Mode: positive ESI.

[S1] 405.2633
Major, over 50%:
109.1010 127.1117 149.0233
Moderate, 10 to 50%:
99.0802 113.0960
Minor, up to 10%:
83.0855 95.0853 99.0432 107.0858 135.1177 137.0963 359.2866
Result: Likely formula C24H36O5 ([M+H]+, ion C24H37O5+). Class: Benzene and substituted derivatives. Observed at 662 s.
Peaks:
149.0233 C8H5O3+
137.0963 C9H13O+
127.1117 C8H15O+
113.0960 C7H13O+
109.1010 C8H13+
107.0858 C8H11+
99.0802 C6H11O+
99.0432 C5H7O2+
95.0853 C7H11+
83.0855 C6H11+

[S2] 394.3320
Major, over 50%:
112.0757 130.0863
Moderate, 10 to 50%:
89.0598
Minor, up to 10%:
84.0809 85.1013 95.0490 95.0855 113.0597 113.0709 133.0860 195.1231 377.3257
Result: Likely formula C24H43NO3 ([M+H]+, ion C24H44NO3+). Observed at 671 s.
Peaks:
130.0863 C6H12NO2+
113.0597 C6H9O2+
112.0757 C6H10NO+
84.0809 C5H10N+

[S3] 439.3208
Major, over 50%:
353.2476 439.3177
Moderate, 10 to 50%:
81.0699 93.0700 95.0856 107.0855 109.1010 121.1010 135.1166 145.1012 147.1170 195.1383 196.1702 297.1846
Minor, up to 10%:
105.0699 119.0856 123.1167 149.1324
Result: Not annotated. Observed at 672 s.

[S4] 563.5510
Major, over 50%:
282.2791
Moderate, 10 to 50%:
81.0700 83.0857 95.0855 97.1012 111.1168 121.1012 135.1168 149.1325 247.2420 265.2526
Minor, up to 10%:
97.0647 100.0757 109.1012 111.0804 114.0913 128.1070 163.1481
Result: The ion is C36H71N2O2+. Class: Fatty Acyls. Observed at 675 s.
Peaks:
282.2791 C18H36NO+
265.2526 C18H33O+
247.2420 C18H31+
163.1481 C12H19+
149.1325 C11H17+
135.1168 C10H15+
128.1070 C7H14NO+
121.1012 C9H13+
114.0913 C6H12NO+
111.1168 C8H15+
111.0804 C7H11O+
109.1012 C8H13+
100.0757 C5H10NO+
97.1012 C7H13+
97.0647 C6H9O+
95.0855 C7H11+
83.0857 C6H11+
81.0700 C6H9+

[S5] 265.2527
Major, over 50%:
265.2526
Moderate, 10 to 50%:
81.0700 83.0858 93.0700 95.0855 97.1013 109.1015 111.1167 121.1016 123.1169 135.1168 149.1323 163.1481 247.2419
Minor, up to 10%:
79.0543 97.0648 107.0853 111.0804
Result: The ion is C18H33O+. Class: Fatty Acyls. Co-elutes with S4, which gives this ion as a fragment: possibly formed in the source. Observed at 676 s.
Peaks:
265.2526 precursor
247.2419 C18H31+
163.1481 C12H19+
149.1323 C11H17+
135.1168 C10H15+
123.1169 C9H15+
121.1016 C9H13+
111.1167 C8H15+
111.0804 C7H11O+
109.1015 C8H13+
107.0853 C8H11+
97.1013 C7H13+
97.0648 C6H9O+
95.0855 C7H11+
93.0700 C7H9+
83.0858 C6H11+
81.0700 C6H9+
79.0543 C6H7+

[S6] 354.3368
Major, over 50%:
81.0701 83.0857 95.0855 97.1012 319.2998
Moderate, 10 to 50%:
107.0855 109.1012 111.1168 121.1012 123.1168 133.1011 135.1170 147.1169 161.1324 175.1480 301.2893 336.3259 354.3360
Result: Level 3: related to the [M+H]+ ion of a known compound, NCCCCCCCCCCCCCCCC(=O)C1CCCCC1, with +O (+15.9949 Da). Ion C22H44NO2+, neutral C22H43NO2. The link is tentative. Observed at 680 s.
Peaks:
354.3360 precursor
319.2998 C22H39O+
135.1170 C10H15+
123.1168 C9H15+
121.1012 C9H13+
111.1168 C8H15+
109.1012 C8H13+
107.0855 C8H11+
97.1012 C7H13+
95.0855 C7H11+
83.0857 C6H11+
81.0701 C6H9+

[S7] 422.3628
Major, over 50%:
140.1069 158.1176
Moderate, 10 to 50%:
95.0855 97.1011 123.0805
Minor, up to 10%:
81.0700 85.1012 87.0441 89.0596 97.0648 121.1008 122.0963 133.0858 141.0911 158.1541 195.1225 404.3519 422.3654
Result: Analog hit: FA 18:1 amide of gamma-aminobutyric acid | [M+H]+ | delta +54.0470 | +C4H6. That gives C26H47NO3 ([M+H]+). The link is tentative. Observed at 681 s.
Peaks:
422.3654 precursor
158.1176 C8H16NO2+
141.0911 C8H13O2+
140.1069 C8H14NO+
123.0805 C8H11O+
121.1008 C9H13+
97.1011 C7H13+
95.0855 C7H11+
87.0441 C4H7O2+
81.0700 C6H9+

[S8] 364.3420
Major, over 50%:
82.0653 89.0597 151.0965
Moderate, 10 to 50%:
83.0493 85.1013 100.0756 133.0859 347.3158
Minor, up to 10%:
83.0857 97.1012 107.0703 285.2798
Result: The ion is C20H46NO4+. Class: Organooxygen compounds. Observed at 684 s.
Peaks:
347.3158 C20H43O4+
151.0965 C6H15O4+
107.0703 C4H11O3+
97.1012 C7H13+
85.1013 C6H13+
83.0493 C5H7O+

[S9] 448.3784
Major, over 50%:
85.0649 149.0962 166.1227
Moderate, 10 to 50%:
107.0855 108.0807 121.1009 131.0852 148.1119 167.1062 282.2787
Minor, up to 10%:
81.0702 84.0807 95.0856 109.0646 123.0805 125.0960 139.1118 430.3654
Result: The ion is C28H50NO3+. Observed at 685 s.
Peaks:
282.2787 C18H36NO+
167.1062 C10H15O2+
166.1227 C10H16NO+
149.0962 C10H13O+
148.1119 C10H14N+
139.1118 C9H15O+
131.0852 C10H11+
125.0960 C8H13O+
123.0805 C8H11O+
121.1009 C9H13+
109.0646 C7H9O+
108.0807 C7H10N+
107.0855 C8H11+
95.0856 C7H11+
85.0649 C5H9O+
84.0807 C5H10N+
81.0702 C6H9+

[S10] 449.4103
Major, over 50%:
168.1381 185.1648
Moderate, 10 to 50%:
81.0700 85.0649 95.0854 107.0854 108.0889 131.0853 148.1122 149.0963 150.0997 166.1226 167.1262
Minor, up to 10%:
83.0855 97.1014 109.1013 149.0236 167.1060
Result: Best ion formula, uncertain: C28H53N2O2+. Observed at 687 s.
Peaks:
185.1648 C10H21N2O+
168.1381 C10H18NO+
167.1060 C10H15O2+
166.1226 C10H16NO+
149.0963 C10H13O+
148.1122 C10H14N+
131.0853 C10H11+
109.1013 C8H13+
107.0854 C8H11+
97.1014 C7H13+
95.0854 C7H11+
85.0649 C5H9O+
83.0855 C6H11+
81.0700 C6H9+

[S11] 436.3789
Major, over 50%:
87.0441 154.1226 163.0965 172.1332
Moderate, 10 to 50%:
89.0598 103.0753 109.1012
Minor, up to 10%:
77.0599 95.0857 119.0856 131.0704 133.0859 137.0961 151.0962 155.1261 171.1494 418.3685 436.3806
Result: Likely formula C27H49NO3 ([M+H]+, ion C27H50NO3+). Class: Carboxylic acids and derivatives. Observed at 688 s.
Peaks:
436.3806 precursor
418.3685 C27H48NO2+
172.1332 C9H18NO2+
154.1226 C9H16NO+
137.0961 C9H13O+
109.1012 C8H13+
103.0753 C5H11O2+
87.0441 C4H7O2+
77.0599 C3H9O2+

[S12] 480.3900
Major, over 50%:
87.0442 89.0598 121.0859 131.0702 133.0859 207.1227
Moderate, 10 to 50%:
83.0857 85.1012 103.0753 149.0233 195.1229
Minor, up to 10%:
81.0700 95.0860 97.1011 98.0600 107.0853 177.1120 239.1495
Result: Likely formula C25H50O7 ([M+NH4]+, ion C25H54NO7+). Observed at 688 s.
Peaks:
239.1495 C10H23O6+
207.1227 C9H19O5+
195.1229 C8H19O5+
131.0702 C6H11O3+
121.0859 C5H13O3+
103.0753 C5H11O2+
97.1011 C7H13+
95.0860 C7H11+
87.0442 C4H7O2+
85.1012 C6H13+
83.0857 C6H11+
81.0700 C6H9+

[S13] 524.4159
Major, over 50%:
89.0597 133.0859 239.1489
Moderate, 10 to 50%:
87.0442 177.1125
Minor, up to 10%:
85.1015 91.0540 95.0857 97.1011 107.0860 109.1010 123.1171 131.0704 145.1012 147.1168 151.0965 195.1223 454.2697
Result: Likely formula C27H54O8 ([M+NH4]+, ion C27H58NO8+). Observed at 689 s.
Peaks:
239.1489 C10H23O6+
195.1223 C8H19O5+
151.0965 C6H15O4+
147.1168 C11H15+
145.1012 C11H13+
131.0704 C6H11O3+
123.1171 C9H15+
109.1010 C8H13+
97.1011 C7H13+
95.0857 C7H11+
87.0442 C4H7O2+
85.1015 C6H13+

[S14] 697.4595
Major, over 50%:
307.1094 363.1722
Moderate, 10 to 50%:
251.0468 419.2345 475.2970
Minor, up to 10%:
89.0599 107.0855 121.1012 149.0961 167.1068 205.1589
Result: Unknown. Observed at 697 s.

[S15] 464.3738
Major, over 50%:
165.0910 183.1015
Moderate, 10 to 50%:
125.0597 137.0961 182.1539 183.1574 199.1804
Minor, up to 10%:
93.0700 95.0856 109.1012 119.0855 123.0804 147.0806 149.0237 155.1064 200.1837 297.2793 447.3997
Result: The ion is C28H50NO4+. Observed at 699 s.
Peaks:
183.1015 C10H15O3+
182.1539 C11H20NO+
165.0910 C10H13O2+
155.1064 C9H15O2+
147.0806 C10H11O+
137.0961 C9H13O+
125.0597 C7H9O2+
123.0804 C8H11O+
119.0855 C9H11+
109.1012 C8H13+
95.0856 C7H11+
93.0700 C7H9+

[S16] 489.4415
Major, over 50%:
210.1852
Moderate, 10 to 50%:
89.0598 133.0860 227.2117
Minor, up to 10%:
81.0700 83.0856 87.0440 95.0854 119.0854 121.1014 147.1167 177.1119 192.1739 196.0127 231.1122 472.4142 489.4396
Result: The ion is C31H57N2O2+. Observed at 700 s.
Peaks:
489.4396 precursor
472.4142 C31H54NO2+
227.2117 C13H27N2O+
210.1852 C13H24NO+
95.0854 C7H11+

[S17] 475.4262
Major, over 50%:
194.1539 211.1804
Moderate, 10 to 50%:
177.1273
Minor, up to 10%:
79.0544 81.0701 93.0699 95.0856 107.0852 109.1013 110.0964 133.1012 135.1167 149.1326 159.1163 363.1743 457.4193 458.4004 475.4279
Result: Best ion formula, uncertain: C30H55N2O2+. Observed at 704 s.
Peaks:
475.4279 precursor
458.4004 C30H52NO2+
211.1804 C12H23N2O+
194.1539 C12H20NO+
177.1273 C12H17O+
159.1163 C12H15+
149.1326 C11H17+
93.0699 C7H9+
81.0701 C6H9+

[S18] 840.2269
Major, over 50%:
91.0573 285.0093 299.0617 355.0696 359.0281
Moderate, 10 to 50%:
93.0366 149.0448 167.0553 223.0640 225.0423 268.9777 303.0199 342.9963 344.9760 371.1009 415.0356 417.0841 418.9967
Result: No annotation. Observed at 705 s.

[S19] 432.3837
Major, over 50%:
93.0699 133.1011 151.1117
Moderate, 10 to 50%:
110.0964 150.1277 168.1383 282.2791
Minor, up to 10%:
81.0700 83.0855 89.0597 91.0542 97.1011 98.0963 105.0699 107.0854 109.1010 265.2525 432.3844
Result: Likely formula C28H49NO2 ([M+H]+, ion C28H50NO2+). Observed at 706 s.
Peaks:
432.3844 precursor
282.2791 C18H36NO+
265.2525 C18H33O+
168.1383 C10H18NO+
151.1117 C10H15O+
150.1277 C10H16N+
133.1011 C10H13+
110.0964 C7H12N+
109.1010 C8H13+
107.0854 C8H11+
105.0699 C8H9+
98.0963 C6H12N+
97.1011 C7H13+
93.0699 C7H9+
91.0542 C7H7+
83.0855 C6H11+
81.0700 C6H9+

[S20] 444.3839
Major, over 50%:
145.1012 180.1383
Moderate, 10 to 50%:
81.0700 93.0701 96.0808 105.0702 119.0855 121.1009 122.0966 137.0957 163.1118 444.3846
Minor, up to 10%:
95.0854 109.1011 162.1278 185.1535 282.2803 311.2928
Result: Best ion formula, uncertain: C29H50NO2+. Observed at 708 s.
Peaks:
444.3846 precursor
180.1383 C11H18NO+
163.1118 C11H15O+
162.1278 C11H16N+
145.1012 C11H13+
137.0957 C9H13O+
122.0966 C8H12N+
121.1009 C9H13+
119.0855 C9H11+
109.1011 C8H13+
105.0702 C8H9+
96.0808 C6H10N+
95.0854 C7H11+
93.0701 C7H9+
81.0700 C6H9+

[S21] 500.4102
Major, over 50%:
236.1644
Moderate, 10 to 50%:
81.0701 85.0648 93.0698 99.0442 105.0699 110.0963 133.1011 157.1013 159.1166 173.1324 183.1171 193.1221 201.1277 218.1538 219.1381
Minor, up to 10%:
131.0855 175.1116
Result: Best ion formula, uncertain: C32H54NO3+. Observed at 709 s.
Peaks:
236.1644 C14H22NO2+
219.1381 C14H19O2+
218.1538 C14H20NO+
201.1277 C14H17O+
193.1221 C12H17O2+
183.1171 C14H15+
175.1116 C12H15O+
173.1324 C13H17+
159.1166 C12H15+
157.1013 C12H13+
133.1011 C10H13+
131.0855 C10H11+
110.0963 C7H12N+
105.0699 C8H9+
99.0442 C5H7O2+
93.0698 C7H9+
85.0648 C5H9O+
81.0701 C6H9+

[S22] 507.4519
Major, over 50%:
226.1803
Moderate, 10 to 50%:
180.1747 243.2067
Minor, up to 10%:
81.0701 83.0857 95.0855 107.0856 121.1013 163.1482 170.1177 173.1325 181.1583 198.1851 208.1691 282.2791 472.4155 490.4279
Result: The ion is C31H59N2O3+. Observed at 724 s.
Peaks:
243.2067 C13H27N2O2+
226.1803 C13H24NO2+
180.1747 C12H22N+
163.1482 C12H19+

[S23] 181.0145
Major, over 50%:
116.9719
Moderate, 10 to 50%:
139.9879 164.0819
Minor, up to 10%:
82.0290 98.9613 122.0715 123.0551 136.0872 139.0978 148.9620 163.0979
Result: No confident match or formula. Observed at 734 s.

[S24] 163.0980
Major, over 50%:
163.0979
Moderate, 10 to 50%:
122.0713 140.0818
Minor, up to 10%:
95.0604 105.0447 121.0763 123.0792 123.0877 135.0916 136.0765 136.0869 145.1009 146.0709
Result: The ion is C8H11N4+. Observed at 740 s.
Peaks:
163.0979 precursor
146.0709 C8H8N3+
136.0869 C7H10N3+
123.0792 C6H9N3+•
122.0713 C6H8N3+
121.0763 C7H9N2+
95.0604 C5H7N2+

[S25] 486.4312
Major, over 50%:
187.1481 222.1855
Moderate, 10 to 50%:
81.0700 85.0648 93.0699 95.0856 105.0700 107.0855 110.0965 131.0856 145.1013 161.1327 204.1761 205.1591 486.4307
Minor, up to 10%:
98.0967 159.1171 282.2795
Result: The ion is C32H56NO2+. Observed at 748 s.
Peaks:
486.4307 precursor
282.2795 C18H36NO+
222.1855 C14H24NO+
205.1591 C14H21O+
187.1481 C14H19+
161.1327 C12H17+
159.1171 C12H15+
145.1013 C11H13+
131.0856 C10H11+
110.0965 C7H12N+
107.0855 C8H11+
105.0700 C8H9+
98.0967 C6H12N+
95.0856 C7H11+
93.0699 C7H9+
85.0648 C5H9O+
81.0700 C6H9+

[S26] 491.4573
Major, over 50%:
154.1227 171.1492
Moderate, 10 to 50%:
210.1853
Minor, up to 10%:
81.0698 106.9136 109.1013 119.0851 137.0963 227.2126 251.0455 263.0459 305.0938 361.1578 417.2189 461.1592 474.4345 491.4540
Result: The ion is C31H59N2O2+. Observed at 749 s.
Peaks:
491.4540 precursor
227.2126 C13H27N2O+
210.1853 C13H24NO+
171.1492 C9H19N2O+
154.1227 C9H16NO+
109.1013 C8H13+

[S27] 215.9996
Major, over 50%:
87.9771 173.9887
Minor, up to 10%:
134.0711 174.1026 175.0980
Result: Not annotated. Observed at 753 s.

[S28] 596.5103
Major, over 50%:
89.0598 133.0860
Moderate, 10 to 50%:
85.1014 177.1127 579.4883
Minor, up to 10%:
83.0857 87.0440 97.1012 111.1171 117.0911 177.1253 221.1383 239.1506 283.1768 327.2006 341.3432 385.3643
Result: Likely formula C32H66O8 ([M+NH4]+, ion C32H70NO8+). Class: Organooxygen compounds. Observed at 757 s.
Candidates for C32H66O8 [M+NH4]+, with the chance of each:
CCCCCCCCCCCCCCCCCCOCCOCCOCCOCCOCCOCCOCCO, p=0.51
something else, p=0.49
Peaks:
327.2006 C14H31O8+
117.0911 C6H13O2+
111.1171 C8H15+
97.1012 C7H13+
85.1014 C6H13+

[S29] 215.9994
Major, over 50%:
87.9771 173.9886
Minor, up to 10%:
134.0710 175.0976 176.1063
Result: Not annotated. Observed at 761 s.

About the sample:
Acquired on: Q Exactive
Method: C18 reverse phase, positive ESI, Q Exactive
Run type: blank
Project: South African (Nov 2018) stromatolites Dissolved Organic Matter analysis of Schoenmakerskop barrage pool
